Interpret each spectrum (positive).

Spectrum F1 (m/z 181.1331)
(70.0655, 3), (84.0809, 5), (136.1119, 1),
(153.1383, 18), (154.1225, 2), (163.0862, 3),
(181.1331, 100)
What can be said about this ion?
Ion formula C10H17N2O+; adduct and structure open. Confidence 1.00. RT 2.9 min.
Structure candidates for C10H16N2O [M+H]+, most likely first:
Smipine, O=CN1CCCCC1C1=NCCC1 (0.09)
O=C1C2CCCN2CC2CCCN12 (in silico) (0.08)
something else (0.83)
Fragment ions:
70.0655 C4H8N+
84.0809 C5H10N+
153.1383 C9H17N2+
154.1225 C9H16NO+
181.1331 C10H17N2O+ (precursor)

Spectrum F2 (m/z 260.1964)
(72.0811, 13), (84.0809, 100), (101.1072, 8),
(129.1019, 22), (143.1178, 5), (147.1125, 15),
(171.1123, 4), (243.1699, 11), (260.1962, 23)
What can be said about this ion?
[M+H]+ of H-Lys-Leu-OH (C12H25N3O3); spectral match. CC(C)CC(NC(=O)C(N)CCCCN)C(=O)O The spectrum does not separate it from Lysyl-Isoleucine (CCC(C)C(NC(=O)C(N)CCCCN)C(=O)O). Class: Carboxylic acids and derivatives. RT 2.9 min.
Fragment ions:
84.0809 C5H10N+
101.1072 C5H13N2+
129.1019 C6H13N2O+
147.1125 C6H15N2O2+
243.1699 C12H23N2O3+
260.1962 C12H26N3O3+ (precursor)

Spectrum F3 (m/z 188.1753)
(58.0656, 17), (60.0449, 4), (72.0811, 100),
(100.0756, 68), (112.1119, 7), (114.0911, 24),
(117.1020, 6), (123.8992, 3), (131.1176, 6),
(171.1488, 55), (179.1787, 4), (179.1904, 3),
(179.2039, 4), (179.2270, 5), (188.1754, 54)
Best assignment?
C9H21N3O, seen as [M+H]+; assigned to N8-Acetylspermidine, CC(=O)NCCCCNCCCN. Likely class: Carboximidic acids and derivatives. Confidence 0.93. RT 2.9 min.
Structure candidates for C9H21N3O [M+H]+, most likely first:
N8-Acetylspermidine, CC(=O)NCCCCNCCCN (0.93)
something else (0.07)
Fragment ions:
58.0656 C3H8N+
60.0449 C2H6NO+
72.0811 C4H10N+
100.0756 C5H10NO+
112.1119 C7H14N+
114.0911 C6H12NO+
117.1020 C5H13N2O+
131.1176 C6H15N2O+
171.1488 C9H19N2O+
188.1754 C9H22N3O+ (precursor)

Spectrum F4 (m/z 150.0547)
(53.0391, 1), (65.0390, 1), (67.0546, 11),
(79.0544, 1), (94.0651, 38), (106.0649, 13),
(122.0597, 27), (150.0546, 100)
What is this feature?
Ion formula C8H8NO2+; adduct and structure open. Likely class: Pyridines and derivatives. Confidence 1.00. RT 2.9 min.
Structure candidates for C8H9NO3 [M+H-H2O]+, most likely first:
Pyridoxal, Cc1ncc(CO)c(C=O)c1O (0.30)
something else (0.70)
Fragment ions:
67.0546 C5H7+
94.0651 C6H8N+
106.0649 C7H8N+
122.0597 C7H8NO+
150.0546 C8H8NO2+ (precursor)

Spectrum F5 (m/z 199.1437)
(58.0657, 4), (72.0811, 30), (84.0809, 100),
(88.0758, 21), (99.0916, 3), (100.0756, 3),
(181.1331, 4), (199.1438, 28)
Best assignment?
Ion formula C10H19N2O2+; adduct and structure open. Confidence 0.99. RT 2.9 min.
Fragment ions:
58.0657 C3H8N+
72.0811 C4H10N+
84.0809 C5H10N+
88.0758 C4H10NO+
181.1331 C10H17N2O+
199.1438 C10H19N2O2+ (precursor)

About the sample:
Sample: method: positive ionization, MS/MS, C18 HPLC-HRMS; run type: pooled QC
Dataset: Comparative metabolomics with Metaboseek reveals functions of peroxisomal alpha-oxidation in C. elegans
Keywords: metabolomics, C. elegans, alpha-oxidation, beta-oxidation, peroxisome, comparative
